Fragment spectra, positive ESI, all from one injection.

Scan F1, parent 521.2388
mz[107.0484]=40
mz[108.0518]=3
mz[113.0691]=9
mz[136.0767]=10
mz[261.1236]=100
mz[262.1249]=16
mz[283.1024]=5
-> The ion is C28H33N4O6+. Likely class: Carboxylic acids and derivatives. It comes off at 5.4 min.

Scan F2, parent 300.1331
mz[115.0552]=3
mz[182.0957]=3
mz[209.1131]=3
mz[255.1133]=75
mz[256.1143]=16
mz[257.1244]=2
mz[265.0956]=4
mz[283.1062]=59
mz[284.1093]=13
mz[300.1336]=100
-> Likely formula C16H17N3O3 ([M+H]+, ion C16H18N3O3+). It comes off at 6.3 min.

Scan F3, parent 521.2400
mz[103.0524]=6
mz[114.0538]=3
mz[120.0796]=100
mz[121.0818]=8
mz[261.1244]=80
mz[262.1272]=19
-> The ion is C28H33N4O6+. Likely class: Carboxylic acids and derivatives. It comes off at 6.8 min.

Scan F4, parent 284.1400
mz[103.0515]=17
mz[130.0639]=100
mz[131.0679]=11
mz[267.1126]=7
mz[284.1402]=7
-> [M+H]+, C16H17N3O2, C1(=O)C(Cc2c[nH]c3ccccc23)NC(=O)C2CCCN12, cyclo(L-Trp-L-Pro) [level 2] Regioisomers cannot be ruled out by MS2. Compound class: Carboxylic acids and derivatives. It comes off at 8.6 min.

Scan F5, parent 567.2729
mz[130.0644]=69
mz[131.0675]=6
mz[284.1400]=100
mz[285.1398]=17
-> The ion is C32H35N6O4+. Likely class: Carboxylic acids and derivatives. It comes off at 8.6 min.

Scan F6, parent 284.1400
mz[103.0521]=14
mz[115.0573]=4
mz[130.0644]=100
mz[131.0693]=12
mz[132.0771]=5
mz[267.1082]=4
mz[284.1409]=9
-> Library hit: cyclo(L-Trp-L-Pro); C16H17N3O2; [M+H]+; O=C1NC(Cc2c[nH]c3ccccc23)C(=O)N2CCCC12. (Organic acids and derivatives > Carboxylic acids and derivatives). It comes off at 9.3 min.

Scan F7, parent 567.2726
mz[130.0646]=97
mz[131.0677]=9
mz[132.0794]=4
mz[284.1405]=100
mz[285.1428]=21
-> The ion is C32H35N6O4+. Likely class: Carboxylic acids and derivatives. It comes off at 9.4 min.

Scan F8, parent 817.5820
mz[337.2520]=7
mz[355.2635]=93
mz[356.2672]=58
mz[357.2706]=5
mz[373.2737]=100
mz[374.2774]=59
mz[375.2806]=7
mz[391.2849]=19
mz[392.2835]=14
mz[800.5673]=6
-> The ion is C48H81O10+. Likely class: Steroids and steroid derivatives. It comes off at 13.5 min.
Possible structures for C24H40O5 [2M+H]+ (probability): cholic acid, CC(CCC(=O)O)C1CCC2C3C(O)CC4CC(O)CCC4(C)C3CC(O)C12C 0.30; none of these 0.70

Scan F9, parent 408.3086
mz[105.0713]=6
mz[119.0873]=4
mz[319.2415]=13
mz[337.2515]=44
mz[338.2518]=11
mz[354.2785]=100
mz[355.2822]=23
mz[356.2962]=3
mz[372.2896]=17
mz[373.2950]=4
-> Likely formula C24H41NO4 ([M+H]+, ion C24H42NO4+). Likely class: Steroids and steroid derivatives. It comes off at 14.4 min.
Possible structures for C24H41NO4 [M+H]+ (probability): CC(CCC(N)=O)C1CCC2C3C(O)CC4CC(O)CCC4(C)C3CC(O)C12C 0.20; CC(CCC(N)=O)C1CCC2C3C(O)C(O)C4CC(O)CCC4(C)C3CCC12C (in silico) 0.03; none of these 0.77

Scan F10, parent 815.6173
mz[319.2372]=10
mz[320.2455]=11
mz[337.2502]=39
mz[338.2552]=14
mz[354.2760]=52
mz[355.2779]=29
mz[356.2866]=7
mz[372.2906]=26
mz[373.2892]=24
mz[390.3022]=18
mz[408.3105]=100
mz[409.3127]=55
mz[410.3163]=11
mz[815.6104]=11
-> The ion is C48H83N2O8+. It comes off at 14.4 min.

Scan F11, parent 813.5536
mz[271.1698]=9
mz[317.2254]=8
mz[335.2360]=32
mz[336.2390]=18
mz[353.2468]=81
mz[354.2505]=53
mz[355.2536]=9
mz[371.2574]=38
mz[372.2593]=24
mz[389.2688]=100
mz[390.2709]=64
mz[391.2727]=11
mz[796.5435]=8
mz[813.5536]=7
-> The ion is C48H77O10+. Likely class: Steroids and steroid derivatives. It comes off at 15.0 min.

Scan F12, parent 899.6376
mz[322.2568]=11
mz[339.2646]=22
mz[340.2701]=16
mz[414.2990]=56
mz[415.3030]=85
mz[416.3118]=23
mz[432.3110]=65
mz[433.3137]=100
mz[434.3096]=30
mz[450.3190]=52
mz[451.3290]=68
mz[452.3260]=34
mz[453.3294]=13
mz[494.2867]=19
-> The ion is C52H87N2O10+. Likely class: Steroids and steroid derivatives. It comes off at 16.8 min.

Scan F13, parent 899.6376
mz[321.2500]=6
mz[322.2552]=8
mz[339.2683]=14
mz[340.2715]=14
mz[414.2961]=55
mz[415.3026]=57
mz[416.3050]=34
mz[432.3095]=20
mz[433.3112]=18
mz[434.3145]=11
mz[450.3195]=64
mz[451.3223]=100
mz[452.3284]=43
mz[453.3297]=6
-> The ion is C52H87N2O10+. Likely class: Steroids and steroid derivatives. It comes off at 17.3 min.

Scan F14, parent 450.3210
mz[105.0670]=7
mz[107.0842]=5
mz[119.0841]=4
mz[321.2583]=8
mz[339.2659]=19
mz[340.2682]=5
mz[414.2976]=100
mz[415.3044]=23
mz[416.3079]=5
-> The ion is C26H44NO5+. Likely class: Steroids and steroid derivatives. It comes off at 17.5 min.

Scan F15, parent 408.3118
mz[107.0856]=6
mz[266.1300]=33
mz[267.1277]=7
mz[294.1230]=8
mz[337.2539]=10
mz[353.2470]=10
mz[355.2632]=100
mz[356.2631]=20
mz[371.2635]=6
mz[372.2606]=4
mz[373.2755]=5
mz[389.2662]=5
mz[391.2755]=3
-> Likely formula C24H38O4 ([M+NH4]+, ion C24H42NO4+). Likely class: Steroids and steroid derivatives. It comes off at 17.5 min.
Possible structures for C24H38O4 [M+NH4]+ (probability): 7alpha-hydroxy-3-oxo-5beta-cholan-24-oate, CC(CCC(=O)O)C1CCC2C3C(O)CC4CC(=O)CCC4(C)C3CCC12C 0.26; 3a,7k-chenodeoxy-cholic-acid, CC(CCC(=O)O)C1CCC2C3C(=O)CC4CC(O)CCC4(C)C3CCC12C 0.15; 12alpha-hydroxy-3-oxo-5beta-cholan-24-oate, CC(CCC(=O)O)C1CCC2C3CCC4CC(=O)CCC4(C)C3CC(O)C12C 0.04; none of these 0.55

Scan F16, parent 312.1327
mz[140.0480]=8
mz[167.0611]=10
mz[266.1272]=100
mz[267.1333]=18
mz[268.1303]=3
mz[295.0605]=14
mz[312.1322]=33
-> Likely formula C17H17N3O3 ([M+H]+, ion C17H18N3O3+). It comes off at 18.4 min.
Possible structures for C17H17N3O3 [M+H]+ (probability): CC(C)C(NC(=O)c1cc2c(cn1)[nH]c1ccccc12)C(=O)O 0.46; none of these 0.54

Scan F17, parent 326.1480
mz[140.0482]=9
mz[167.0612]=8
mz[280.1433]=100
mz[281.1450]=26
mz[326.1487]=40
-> Likely formula C18H19N3O3 ([M+H]+, ion C18H20N3O3+). It comes off at 19.9 min.
Possible structures for C18H19N3O3 [M+H]+ (probability): CC(C)CC(NC(=O)c1cc2c(cn1)[nH]c1ccccc12)C(=O)O 0.09; CCC(C)C(NC(=O)c1cc2c(cn1)[nH]c1ccccc12)C(=O)O 0.05; none of these 0.86

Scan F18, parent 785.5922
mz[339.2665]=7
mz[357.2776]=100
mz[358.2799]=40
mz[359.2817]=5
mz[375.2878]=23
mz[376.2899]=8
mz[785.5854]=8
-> The ion is C48H81O8+. Likely class: Steroids and steroid derivatives. It comes off at 20.3 min.
Possible structures for C24H40O4 [2M+H]+ (probability): ChenoDeoxyCholic acid, CC(CCC(=O)O)C1CCC2C3C(O)CC4CC(O)CCC4(C)C3CCC12C 0.30; Hyodeoxycholic acid, CC(CCC(=O)O)C1CCC2C3CC(O)C4CC(O)CCC4(C)C3CCC12C 0.06; none of these 0.64

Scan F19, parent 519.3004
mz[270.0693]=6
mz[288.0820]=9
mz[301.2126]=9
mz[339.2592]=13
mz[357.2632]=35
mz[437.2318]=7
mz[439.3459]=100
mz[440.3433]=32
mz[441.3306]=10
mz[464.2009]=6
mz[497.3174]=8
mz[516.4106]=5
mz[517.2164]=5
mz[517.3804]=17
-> Unknown. It comes off at 21.8 min.

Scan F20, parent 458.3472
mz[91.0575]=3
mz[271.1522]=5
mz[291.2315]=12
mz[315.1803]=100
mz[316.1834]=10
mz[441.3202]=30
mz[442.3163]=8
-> Likely formula C25H44O6 ([M+NH4]+, ion C25H48NO6+). It comes off at 25.4 min.
Possible structures for C25H44O6 [M+NH4]+ (probability): CCCCCCC(C)(C)c1ccc(OCCOCCOCCOCCOCCO)cc1 0.26; CCCCCCCCCc1ccc(OCCOCCOCCOCCOCCO)cc1 0.11; CCCCCC(C)(CC)c1ccc(OCCOCCOCCOCCOCCO)cc1 0.04; none of these 0.59

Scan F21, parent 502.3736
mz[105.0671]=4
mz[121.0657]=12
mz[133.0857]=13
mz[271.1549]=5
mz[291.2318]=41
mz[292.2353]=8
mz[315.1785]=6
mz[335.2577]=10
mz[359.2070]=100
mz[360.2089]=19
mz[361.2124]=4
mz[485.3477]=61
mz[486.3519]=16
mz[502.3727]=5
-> Likely formula C27H48O7 ([M+NH4]+, ion C27H52NO7+). It comes off at 25.9 min.
Possible structures for C27H48O7 [M+NH4]+ (probability): CCCCCCC(C)(C)c1ccc(OCCOCCOCCOCCOCCOCCO)cc1 0.16; CCCCCCCCCc1ccc(OCCOCCOCCOCCOCCOCCO)cc1 0.04; none of these 0.80

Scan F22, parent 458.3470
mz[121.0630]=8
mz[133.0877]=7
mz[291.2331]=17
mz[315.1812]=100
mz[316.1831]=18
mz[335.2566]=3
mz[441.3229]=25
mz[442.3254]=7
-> Likely formula C25H44O6 ([M+NH4]+, ion C25H48NO6+). It comes off at 25.9 min.
Possible structures for C25H44O6 [M+NH4]+ (probability): CCCCCCC(C)(C)c1ccc(OCCOCCOCCOCCOCCO)cc1 0.26; CCCCCCCCCc1ccc(OCCOCCOCCOCCOCCO)cc1 0.11; CCCCCC(C)(CC)c1ccc(OCCOCCOCCOCCOCCO)cc1 0.04; none of these 0.59

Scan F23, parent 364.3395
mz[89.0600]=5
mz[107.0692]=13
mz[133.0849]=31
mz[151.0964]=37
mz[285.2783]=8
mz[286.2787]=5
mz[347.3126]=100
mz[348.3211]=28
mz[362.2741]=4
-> Likely formula C20H42O4 ([M+NH4]+, ion C20H46NO4+). Likely class: Organooxygen compounds. It comes off at 30.7 min.
Possible structures for C20H42O4 [M+NH4]+ (probability): 2-[2-(2-tetradecoxyethoxy)ethoxy]ethanol, CCCCCCCCCCCCCCOCCOCCOCCO 0.47; none of these 0.53

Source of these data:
Source: Bacteria (unidentified marine isolate)
Mass spectrometer: micrOTOF-Q II
Material: bacterial culture extract
Insecticidal activity class: C
Extract: ethyl acetate
Method: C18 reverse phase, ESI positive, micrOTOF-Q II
Medium: A1 liquid medium
Project: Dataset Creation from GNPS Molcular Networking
Tags: Marine, Bacteria
